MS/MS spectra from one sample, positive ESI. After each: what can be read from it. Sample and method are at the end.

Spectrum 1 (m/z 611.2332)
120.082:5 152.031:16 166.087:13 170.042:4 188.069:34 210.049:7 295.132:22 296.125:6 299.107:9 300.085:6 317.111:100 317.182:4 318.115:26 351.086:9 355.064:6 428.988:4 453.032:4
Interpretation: Composition C28H36N4NaO10+; not identified further. Class: Carboxylic acids and derivatives. Confidence 0.98. It comes off at 1.6 min.
Fragment ions: 120.082 C8H10N+ | 166.087 C9H12NO2+ | 188.069 C9H11NNaO2+ | 210.049 C6H9N3NaO4+ | 295.132 C17H20NaO3+ | 296.125 C13H18N3O5+ | 299.107 C21H15O2+ | 317.111 C11H17N4O7+ | 317.182 C11H26N4NaO5+ | 351.086 C18H16NaO6+ | 355.064 C13H16NaO10+

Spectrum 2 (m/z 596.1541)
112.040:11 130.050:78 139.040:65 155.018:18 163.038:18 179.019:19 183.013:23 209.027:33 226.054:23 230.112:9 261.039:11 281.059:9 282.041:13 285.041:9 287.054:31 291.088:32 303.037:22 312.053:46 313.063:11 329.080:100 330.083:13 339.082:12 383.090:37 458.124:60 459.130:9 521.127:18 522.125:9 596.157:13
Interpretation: Likely formula C25H29N3O12S ([M+H]+, ion C25H30N3O12S+). Class: Carboxylic acids and derivatives. Confidence 0.94. It comes off at 3.1 min.
Ranked candidates for C25H29N3O12S [M+H]+: NC(CCC(=O)NC(CSc1cc(C2Oc3cc(O)cc(O)c3CC2O)cc(O)c1O)C(=O)NCC(=O)O)C(=O)O (in silico): 0.08 | NC(CCC(=O)NC(CSc1c(C2Oc3cc(O)cc(O)c3CC2O)ccc(O)c1O)C(=O)NCC(=O)O)C(=O)O (in silico): 0.07 | not listed: 0.85
Fragment ions: 112.040 C5H6NO2+ | 130.050 C5H8NO3+ | 139.040 C7H7O3+ | 163.038 C7H5N3O2+• | 179.019 C5H7O7+ | 285.041 C15H9O6+ | 303.037 C11H11O10+ | 383.090 C19H15N2O7+ | 458.124 C18H24N3O9S+ | 521.127 C23H25N2O10S+ | 596.157 precursor

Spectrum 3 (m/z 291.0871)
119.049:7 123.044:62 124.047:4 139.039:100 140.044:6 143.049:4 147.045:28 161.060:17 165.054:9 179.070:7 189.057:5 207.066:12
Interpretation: Neutral formula C15H14O6 ([M+H]+); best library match epicatechin, SMILES Oc1cc(O)c2c(c1)OC(c1ccc(O)c(O)c1)C(O)C2. Could also be 3`,4,4`,5,7-Pentahydroxyflavan (Oc1cc(O)c2c(c1)OC(c1ccc(O)c(O)c1)CC2O). May be an in-source fragment of scan 2. It comes off at 3.1 min.
Fragment ions: 119.049 C8H7O+ | 123.044 C7H7O2+ | 139.039 C7H7O3+ | 143.049 C10H7O+ | 147.045 C9H7O2+ | 161.060 C10H9O2+ | 179.070 C10H11O3+ | 207.066 C11H11O4+

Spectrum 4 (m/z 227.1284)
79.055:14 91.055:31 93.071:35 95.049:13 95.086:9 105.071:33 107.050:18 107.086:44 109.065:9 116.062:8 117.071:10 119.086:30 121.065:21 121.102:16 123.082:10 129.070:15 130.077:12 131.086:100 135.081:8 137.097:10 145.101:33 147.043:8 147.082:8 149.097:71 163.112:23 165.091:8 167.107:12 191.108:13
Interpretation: Neutral formula C12H18O4 ([M+H]+); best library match 12-hydroxyjasmonic acid, SMILES O=C(O)CC1CCC(=O)C1CC=CCCO. It comes off at 3.2 min.
Fragment ions: 79.055 C6H7+ | 91.055 C7H7+ | 93.071 C7H9+ | 95.049 C6H7O+ | 105.071 C8H9+ | 107.050 C7H7O+ | 107.086 C8H11+ | 109.065 C7H9O+ | 117.071 C9H9+ | 119.086 C9H11+ | 121.065 C8H9O+ | 121.102 C9H13+ | 123.082 C8H11O+ | 129.070 C10H9+ | 131.086 C10H11+ | 137.097 C9H13O+ | 145.101 C11H13+ | 149.097 C10H13O+ | 163.112 C11H15O+ | 167.107 C10H15O2+ from *C1CCC(=O)C1CC=CCCO | 191.108 C12H15O2+

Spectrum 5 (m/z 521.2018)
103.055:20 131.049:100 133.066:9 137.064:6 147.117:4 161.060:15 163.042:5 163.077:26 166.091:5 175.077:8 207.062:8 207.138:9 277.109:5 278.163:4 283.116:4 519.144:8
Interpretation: Composition C26H33O11+; not identified further. Confidence 1.00. It comes off at 3.4 min.
Fragment ions: 103.055 C8H7+ | 131.049 C9H7O+ | 133.066 C9H9O+ | 147.117 C11H15+ | 161.060 C10H9O2+ | 163.077 C10H11O2+ | 175.077 C11H11O2+ | 207.138 C13H19O2+ | 277.109 C15H17O5+

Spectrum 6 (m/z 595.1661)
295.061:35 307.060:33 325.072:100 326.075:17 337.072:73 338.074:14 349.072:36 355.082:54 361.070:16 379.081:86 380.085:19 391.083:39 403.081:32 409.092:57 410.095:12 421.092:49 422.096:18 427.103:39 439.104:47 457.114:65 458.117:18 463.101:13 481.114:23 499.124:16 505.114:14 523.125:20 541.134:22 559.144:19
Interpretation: Neutral formula C27H30O15 ([M+H]+); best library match Vicenin 2, SMILES O=c1cc(-c2ccc(O)cc2)oc2c(C3OC(CO)C(O)C(O)C3O)c(O)c(C3OC(CO)C(O)C(O)C3O)c(O)c12. Alternative with the same formula: 5,7-dihydroxy-3-(4-hydroxyphenyl)-6,8-bis[3,4,5-trihydroxy-6-(hydroxymethyl)oxan-2-yl]chromen-4-one (O=c1c(-c2ccc(O)cc2)coc2c(C3OC(CO)C(O)C(O)C3O)c(O)c(C3OC(CO)C(O)C(O)C3O)c(O)c12). It comes off at 3.4 min.
Fragment ions: 295.061 C17H11O5+ | 307.060 C18H11O5+ | 325.072 C18H13O6+ | 337.072 C19H13O6+ | 355.082 C19H15O7+ | 427.103 C22H19O9+ | 457.114 C23H21O10+ | 481.114 C25H21O10+ | 499.124 C25H23O11+ | 523.125 C27H23O11+ | 541.134 C27H25O12+

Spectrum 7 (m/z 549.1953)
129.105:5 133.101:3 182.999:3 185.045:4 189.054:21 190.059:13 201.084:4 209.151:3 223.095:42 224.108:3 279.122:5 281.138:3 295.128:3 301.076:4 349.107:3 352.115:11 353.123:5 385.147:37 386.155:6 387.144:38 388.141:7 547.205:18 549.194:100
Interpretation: Composition C25H34NaO12+; not identified further. Confidence 0.94. It comes off at 3.4 min.
Fragment ions: 133.101 C10H13+ | 185.045 C8H9O5+ | 189.054 C9H10NaO3+ | 223.095 C10H16NaO4+ | 279.122 C13H20NaO5+ | 281.138 C13H22NaO5+ | 353.123 C15H22NaO8+ | 549.194 precursor

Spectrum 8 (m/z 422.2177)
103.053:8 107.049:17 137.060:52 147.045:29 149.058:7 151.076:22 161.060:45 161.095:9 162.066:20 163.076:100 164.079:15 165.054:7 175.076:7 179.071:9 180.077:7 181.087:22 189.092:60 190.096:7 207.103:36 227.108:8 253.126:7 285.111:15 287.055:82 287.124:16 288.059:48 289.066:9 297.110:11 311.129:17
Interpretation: Likely formula C22H28O7 ([M+NH4]+, ion C22H32NO7+). Confidence 0.95. It comes off at 3.5 min.
Fragment ions: 107.049 C7H7O+ | 137.060 C8H9O2+ | 147.045 C9H7O2+ | 151.076 C9H11O2+ | 161.060 C10H9O2+ | 163.076 C10H11O2+ | 175.076 C11H11O2+ | 179.071 C10H11O3+ | 181.087 C10H13O3+ | 189.092 C12H13O2+ | 207.103 C12H15O3+ | 227.108 C15H15O2+ | 311.129 C19H19O4+

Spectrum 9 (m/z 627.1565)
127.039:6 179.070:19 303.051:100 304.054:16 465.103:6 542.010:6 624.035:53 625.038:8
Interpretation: Composition C27H31O17+; not identified further. Class: Flavonoids. Confidence 0.99. It comes off at 3.6 min.
Ranked candidates: Delphinidin 3,5-diglucoside, OCC1OC(Oc2cc3c(OC4OC(CO)C(O)C(O)C4O)cc(O)cc3[o+]c2-c2cc(O)c(O)c(O)c2)C(O)C(O)C1O as [M]+: 0.13 | q-Gal-glu, O=c1c(OC2OC(CO)C(O)C(O)C2O)c(-c2ccc(O)c(O)c2)oc2cc(OC3OC(CO)C(O)C(O)C3O)cc(O)c12 as [M+H]+: 0.08 | not listed: 0.79
Fragment ions: 127.039 C6H7O3+ | 179.070 C10H11O3+ | 303.051 C15H11O7+ | 465.103 C21H21O12+

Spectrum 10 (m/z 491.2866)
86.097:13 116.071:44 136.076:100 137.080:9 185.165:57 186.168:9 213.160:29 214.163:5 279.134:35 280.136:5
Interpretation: Likely formula C25H38N4O6 ([M+H]+, ion C25H39N4O6+). Confidence 1.00. It comes off at 3.7 min.
Ranked candidates for C25H38N4O6 [M+H]+: CC(C)CC(N)C(=O)NC(C(=O)NC(Cc1ccc(O)cc1)C(=O)N1CCCC1C(=O)O)C(C)C (in silico): 0.08 | CCC(C)C(N)C(=O)NC(C(=O)NC(Cc1ccc(O)cc1)C(=O)N1CCCC1C(=O)O)C(C)C (in silico): 0.03 | not listed: 0.89
Fragment ions: 86.097 C5H12N+ | 116.071 C5H10NO2+ | 136.076 C8H10NO+ | 185.165 C10H21N2O+ | 213.160 C11H21N2O2+ | 279.134 C14H19N2O4+

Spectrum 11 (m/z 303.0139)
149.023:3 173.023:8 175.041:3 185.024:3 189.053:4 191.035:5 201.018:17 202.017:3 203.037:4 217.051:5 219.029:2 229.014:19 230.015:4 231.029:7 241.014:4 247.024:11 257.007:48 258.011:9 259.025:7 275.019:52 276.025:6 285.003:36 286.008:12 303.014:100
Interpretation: Putatively Ellagic acid (C14H6O8, [M+H]+): c1(=O)oc2c(O)c(O)cc3c(=O)oc4c(O)c(O)cc1c4c23. Belongs to Phenylpropanoids and polyketides > Tannins. It comes off at 3.8 min.
Fragment ions: 219.029 C11H7O5+ | 231.029 C12H7O5+ | 247.024 C12H7O6+ | 259.025 C13H7O6+ | 275.019 C13H7O7+ | 303.014 precursor

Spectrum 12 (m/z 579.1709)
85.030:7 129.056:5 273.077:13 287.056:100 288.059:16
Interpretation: Neutral formula C27H30O14 ([M+H]+); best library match Kaempferitrin, SMILES CC1OC(Oc2cc(O)c3c(=O)c(OC4OC(C)C(O)C(O)C4O)c(-c4ccc(O)cc4)oc3c2)C(O)C(O)C1O. No standard was run, so an isomer is possible. It comes off at 3.9 min.
Fragment ions: 85.030 C4H5O2+ | 129.056 C6H9O3+ | 287.056 C15H11O6+

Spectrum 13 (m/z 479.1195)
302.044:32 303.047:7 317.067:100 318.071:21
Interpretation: Composition C22H23O12+; not identified further. Class: Flavonoids. Confidence 1.00. It comes off at 3.9 min.
Fragment ions: 302.044 C15H10O7+• | 317.067 C16H13O7+

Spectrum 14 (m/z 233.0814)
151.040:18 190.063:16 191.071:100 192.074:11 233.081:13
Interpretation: Likely formula C13H12O4 ([M+H]+, ion C13H13O4+). Class: Benzopyrans. Confidence 1.00. It comes off at 4.0 min.
Ranked candidates for C13H12O4 [M+H]+: Aloesone, CC(=O)Cc1cc(=O)c2c(C)cc(O)cc2o1: 0.22 | 2-acetonyl-5-hydroxy-7-methyl chromone, CC(=O)Cc1cc(=O)c2c(O)cc(C)cc2o1: 0.06 | not listed: 0.72
Fragment ions: 151.040 C8H7O3+ | 190.063 C11H10O3+• | 191.071 C11H11O3+ | 233.081 precursor

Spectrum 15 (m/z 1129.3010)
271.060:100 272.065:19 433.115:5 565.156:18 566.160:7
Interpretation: Composition C52H57O28+; not identified further. Confidence 0.99. It comes off at 4.1 min.
Ranked candidates for C26H28O14 [2M+H]+: Apiin, O=c1cc(-c2ccc(O)cc2)oc2cc(OC3OC(CO)C(O)C(O)C3OC3OCC(O)(CO)C3O)cc(O)c12: 0.17 | not listed: 0.83
Fragment ions: 271.060 C15H11O5+ | 433.115 C21H21O10+

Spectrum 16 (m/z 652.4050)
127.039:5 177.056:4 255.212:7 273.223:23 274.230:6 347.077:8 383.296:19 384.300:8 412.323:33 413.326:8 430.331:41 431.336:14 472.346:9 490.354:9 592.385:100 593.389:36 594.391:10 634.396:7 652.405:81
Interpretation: Likely formula C35H57NO10 ([M+H]+, ion C35H58NO10+). Class: Steroids and steroid derivatives. Confidence 0.94. It comes off at 4.1 min.
Ranked candidates for C35H57NO10 [M+H]+: CC(=O)OC1CC(CO)CNC12OC1CC3C4CCC5CC(OC6OC(CO)C(O)C(O)C6O)CCC5(C)C4CCC3(C)C1C2C (in silico): 0.15 | not listed: 0.85
Fragment ions: 127.039 C6H7O3+ | 255.212 C19H27+ | 273.223 C19H29O+ | 347.077 C17H15O8+ | 383.296 C26H39O2+ | 412.323 C27H42NO2+ | 472.346 C29H46NO4+ | 490.354 C29H48NO5+ | 592.385 C33H54NO8+ | 634.396 C35H56NO9+ | 652.405 precursor

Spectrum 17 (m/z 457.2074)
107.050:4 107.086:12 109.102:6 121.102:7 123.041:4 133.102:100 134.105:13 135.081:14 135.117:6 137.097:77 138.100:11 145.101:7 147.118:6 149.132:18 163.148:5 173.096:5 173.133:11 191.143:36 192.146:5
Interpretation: Likely formula C22H32O10 ([M+H]+, ion C22H33O10+). Class: Fatty Acyls. Confidence 0.95. It comes off at 4.3 min.
Ranked candidates for C22H32O10 [M+H]+: CC1=CC(=O)CC(C)(C)C1C=CC(C)OC1OC(COC(=O)CC(=O)O)C(O)C(O)C1O (in silico): 0.21 | not listed: 0.79
Fragment ions: 107.050 C7H7O+ | 107.086 C8H11+ | 109.102 C8H13+ | 121.102 C9H13+ | 133.102 C10H13+ | 135.081 C9H11O+ | 135.117 C10H15+ | 137.097 C9H13O+ | 145.101 C11H13+ | 147.118 C11H15+ | 149.132 C11H17+ | 163.148 C12H19+ | 173.133 C13H17+ | 191.143 C13H19O+

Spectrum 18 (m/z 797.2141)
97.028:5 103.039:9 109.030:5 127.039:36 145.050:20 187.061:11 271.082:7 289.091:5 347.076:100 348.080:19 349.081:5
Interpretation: Composition C35H41O21+; not identified further. Confidence 0.99. It comes off at 4.4 min.
Fragment ions: 97.028 C5H5O2+ | 103.039 C4H7O3+ | 109.030 C6H5O2+ | 127.039 C6H7O3+ | 145.050 C6H9O4+ | 187.061 C8H11O5+ | 271.082 C12H15O7+ | 347.076 C17H15O8+

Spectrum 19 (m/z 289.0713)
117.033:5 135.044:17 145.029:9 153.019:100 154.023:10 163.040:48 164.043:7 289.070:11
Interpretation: Putatively Eriodictyol (C15H12O6, [M+H]+): O=C1CC(c2ccc(O)c(O)c2)Oc2cc(O)cc(O)c21 Ambiguous: O=C1c2cc(O)cc(O)c2OCC1c1ccc(O)c(O)c1 fits too. (Flavonoids). It comes off at 4.4 min.
Fragment ions: 135.044 C8H7O2+ | 145.029 C9H5O2+ | 153.019 C7H5O4+ | 163.040 C9H7O3+ | 289.070 precursor

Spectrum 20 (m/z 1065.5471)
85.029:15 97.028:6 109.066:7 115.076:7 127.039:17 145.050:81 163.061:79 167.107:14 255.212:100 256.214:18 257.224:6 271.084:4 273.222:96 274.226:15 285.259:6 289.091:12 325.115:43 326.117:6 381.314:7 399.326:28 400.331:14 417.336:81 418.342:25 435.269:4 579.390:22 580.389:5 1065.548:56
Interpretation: Composition C51H85O23+; not identified further. Confidence 1.00. It comes off at 4.4 min.
Fragment ions: 85.029 C4H5O2+ | 97.028 C5H5O2+ | 109.066 C7H9O+ | 115.076 C6H11O2+ | 127.039 C6H7O3+ | 145.050 C6H9O4+ | 163.061 C6H11O5+ | 167.107 C10H15O2+ | 255.212 C19H27+ | 273.222 C19H29O+ | 285.259 C21H33+ | 325.115 C12H21O10+ | 399.326 C27H43O2+ | 417.336 C27H45O3+ | 435.269 C32H35O+ | 1065.548 precursor

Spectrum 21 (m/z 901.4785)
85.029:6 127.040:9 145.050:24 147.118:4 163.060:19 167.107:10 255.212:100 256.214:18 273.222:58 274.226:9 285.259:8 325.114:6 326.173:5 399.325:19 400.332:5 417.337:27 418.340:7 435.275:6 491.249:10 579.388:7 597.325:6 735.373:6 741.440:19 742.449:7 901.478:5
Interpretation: Not annotated. It comes off at 4.7 min.

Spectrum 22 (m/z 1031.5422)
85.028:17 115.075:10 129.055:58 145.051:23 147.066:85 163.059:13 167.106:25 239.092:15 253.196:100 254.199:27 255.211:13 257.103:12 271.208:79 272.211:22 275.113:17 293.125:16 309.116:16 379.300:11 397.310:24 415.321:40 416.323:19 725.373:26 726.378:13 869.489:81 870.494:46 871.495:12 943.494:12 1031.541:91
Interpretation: Composition C51H83O21+; not identified further. Class: Steroids and steroid derivatives. Confidence 1.00. It comes off at 4.7 min.
Fragment ions: 85.028 C4H5O2+ | 115.075 C6H11O2+ | 129.055 C6H9O3+ | 145.051 C6H9O4+ | 147.066 C6H11O4+ | 239.092 C12H15O5+ | 253.196 C19H25+ | 255.211 C19H27+ | 257.103 C12H17O6+ | 271.208 C19H27O+ | 275.113 C12H19O7+ | 293.125 C12H21O8+ | 379.300 C27H39O+ | 415.321 C27H43O3+ | 869.489 C45H73O16+ | 943.494 C47H75O19+ | 1031.541 precursor

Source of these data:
Organism listed for the study: Homo sapiens
Acquired on: maXis
Extract: ethanol
Method: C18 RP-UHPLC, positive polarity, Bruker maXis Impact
Material: CIAO_food_mix
Data set: CIAO C18-LC-MS/MS Positive Polarity
